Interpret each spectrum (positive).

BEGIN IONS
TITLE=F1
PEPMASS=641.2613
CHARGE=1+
481.2231 17
495.2383 14
525.2443 11
539.2294 17 C31H31N4O5+
553.2441 19 C32H33N4O5+ loss of C3H4O3
554.2523 100
581.2387 12 C33H33N4O6+ loss of C2H4O2
609.2346 11 C34H33N4O7+ loss of CH4O
623.2497 22 C35H35N4O7+ loss of H2O
641.2602 39 precursor
END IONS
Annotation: Likely formula C35H36N4O8 ([M+H]+, ion C35H37N4O8+). tR 6.5 min.

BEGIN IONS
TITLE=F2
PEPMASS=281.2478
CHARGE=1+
79.0543 20 C6H7+
81.0700 100 C6H9+
83.0856 46 C6H11+
95.0856 51 C7H11+
97.1012 33 C7H13+
107.0855 24 C8H11+
109.1012 38 C8H13+
123.1167 40 C9H15+
133.1013 26 C10H13+
141.1274 42 C9H17O+
END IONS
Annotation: Ion formula C18H33O2+; adduct and structure open. tR 5.9 min.

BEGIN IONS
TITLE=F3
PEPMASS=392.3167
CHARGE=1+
85.0649 18 C5H9O+
149.0237 7 C8H5O3+
152.1433 6 C10H18N+
164.1438 7 C11H18N+
220.1697 13 C14H22NO+
238.1808 3
290.2479 100 C19H32NO+
306.2456 3
308.2585 91 C19H34NO2+ loss of C5H8O
392.3170 50 precursor
END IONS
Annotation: Likely formula C24H41NO3 ([M+H]+, ion C24H42NO3+). tR 6.9 min.

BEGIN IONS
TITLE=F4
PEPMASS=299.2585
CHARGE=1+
81.0701 90 C6H9+
83.0857 54 C6H11+
95.0854 57 C7H11+
97.1012 68 C7H13+
109.1012 50 C8H13+
111.1169 34 C8H15+
123.1169 54 C9H15+
141.1273 100 C9H17O+
245.2264 32 C18H29+ loss of 3 H2O
299.2588 39 precursor
END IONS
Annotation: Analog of FA 18:2; mass difference +18.0106, +H2O. That gives C18H35O3+. Treat the relationship as a lead only. tR 6.0 min.

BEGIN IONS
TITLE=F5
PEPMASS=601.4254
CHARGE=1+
93.0700 44 C7H9+
105.0699 42 C8H9+
109.1012 34 C8H13+
119.0855 55 C9H11+
121.1012 100 C9H13+
133.1012 41 C10H13+
135.1169 40 C10H15+
145.1013 48 C11H13+
157.1014 39 C12H13+
159.1169 35 C12H15+
END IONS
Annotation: Ion formula C40H57O4+; adduct and structure open. Class: Prenol lipids. tR 6.1 min.

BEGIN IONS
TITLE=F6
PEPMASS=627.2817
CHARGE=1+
453.2302 4
467.2098 5
481.2217 10 C28H33O7+
495.2381 5
535.2329 4 C32H31N4O4+ loss of C3H8O3
539.2289 5 C31H31N4O5+ loss of C4H8O2
553.2444 6 C32H33N4O5+ loss of C3H6O2
554.2518 18
567.2596 34 C33H35N4O5+ loss of C2H4O2
627.2816 100 precursor
END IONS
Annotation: Likely formula C35H38N4O7 ([M+H]+, ion C35H39N4O7+). Class: Tetrapyrroles and derivatives. tR 6.3 min.
Structure candidates for C35H38N4O7 [M+H]+, most likely first: CCC1c2cc3[nH]c4c(c3C)C(=O)C(O)(C(=O)OC)c4c3nc(cc4[nH]c(cc(n2)C1C)c(C(C)=O)c4C)C(C)C3CCC(=O)O (0.15) | other (0.85)

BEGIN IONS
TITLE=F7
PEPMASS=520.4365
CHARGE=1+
95.0491 3 C6H7O+
95.0854 3 C7H11+
111.0803 2 C7H11O+
112.0759 4 C6H10NO+
138.0552 5 C7H8NO2+
154.0864 32 C8H12NO2+
484.4155 4 C32H54NO2+ loss of 2 H2O
485.3995 21 C32H53O3+ loss of H2O + NH3
502.4250 40 C32H56NO3+ loss of H2O
520.4358 100 precursor
END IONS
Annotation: Ion formula C32H58NO4+; adduct and structure open. tR 6.5 min.

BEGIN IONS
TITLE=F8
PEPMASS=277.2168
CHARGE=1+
79.0545 63 C6H7+
81.0702 39 C6H9+
93.0699 100 C7H9+
95.0855 25 C7H11+
107.0856 55 C8H11+
121.1013 70 C9H13+
133.1010 23 C10H13+
135.1167 76 C10H15+
149.1329 25 C11H17+
277.2162 59 precursor
END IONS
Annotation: Ion formula C18H29O2+; adduct and structure open. tR 6.1 min.

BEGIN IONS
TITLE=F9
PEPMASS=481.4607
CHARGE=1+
81.0701 79 C6H9+
83.0857 28 C6H11+
95.0856 100 C7H11+
97.1014 28 C7H13+
109.1012 57 C8H13+
111.1169 14 C8H15+
121.1011 19 C9H13+
123.1170 25 C9H15+
135.1167 15 C10H15+
445.4409 14 C31H57O+ loss of 2 H2O
END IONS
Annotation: Ion formula C31H61O3+; adduct and structure open. tR 5.8 min.
Structure candidates, most likely first: 19,27-dimethyl-28-oxononacosanoic acid, CC(=O)C(C)CCCCCCCC(C)CCCCCCCCCCCCCCCCCC(=O)O as [M+H]+ (0.06) | cyclohentriacontane-1,1,2,2-tetrol, OC1(O)CCCCCCCCCCCCCCCCCCCCCCCCCCCCCC1(O)O as [M+H-H2O]+ (0.04) | other (0.90)

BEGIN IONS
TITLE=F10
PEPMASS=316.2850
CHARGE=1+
81.0701 34 C6H9+
83.0857 29 C6H11+
95.0856 24 C7H11+
97.1013 36 C7H13+
111.1168 24 C8H15+
123.1169 24 C9H15+
141.1273 55 C9H17O+
245.2264 29 C18H29+ loss of H9NO3
263.2369 30 C18H31O+ loss of 2 H2O + NH3
299.2581 100 C18H35O3+ loss of NH3
END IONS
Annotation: Ion formula C18H38NO3+; adduct and structure open. tR 5.9 min.

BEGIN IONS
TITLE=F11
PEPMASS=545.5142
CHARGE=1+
81.0701 83 C6H9+
83.0859 40 C6H11+
95.0856 100 C7H11+
97.1012 48 C7H13+
109.1012 73 C8H13+
111.1168 35 C8H15+
121.1013 29 C9H13+
123.1169 35 C9H15+
135.1170 22 C10H15+
473.4710 31 C33H61O+ loss of H8O4
END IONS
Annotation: Likely formula C33H68O5 ([M+H]+, ion C33H69O5+). tR 6.7 min.

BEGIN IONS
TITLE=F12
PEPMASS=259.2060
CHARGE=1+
85.0650 21 C5H9O+
119.0856 43 C9H11+
123.1168 27 C9H15+
133.1012 25 C10H13+
135.0806 24 C9H11O+
159.1167 31 C12H15+
161.1323 27 C12H17+ loss of C6H10O
175.1482 100 C13H19+ loss of C5H8O
201.1639 22 C15H21+ loss of C3H6O
259.2056 49 precursor
END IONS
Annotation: Ion formula C18H27O+; adduct and structure open. Class: Prenol lipids. tR 6.5 min.

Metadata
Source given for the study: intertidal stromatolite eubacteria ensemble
MS platform: Q Exactive
Study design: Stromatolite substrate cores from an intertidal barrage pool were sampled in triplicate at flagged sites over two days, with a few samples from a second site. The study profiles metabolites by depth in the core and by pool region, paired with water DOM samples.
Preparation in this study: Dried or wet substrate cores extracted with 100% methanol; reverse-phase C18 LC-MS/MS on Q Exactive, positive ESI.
Sample metadata: material: stromatolite substrate core; method: C18 reverse phase, positive ESI, Q Exactive; setting: Middle of pool; extract: methanol (100%); core depth: bottom; time: day 2
Study: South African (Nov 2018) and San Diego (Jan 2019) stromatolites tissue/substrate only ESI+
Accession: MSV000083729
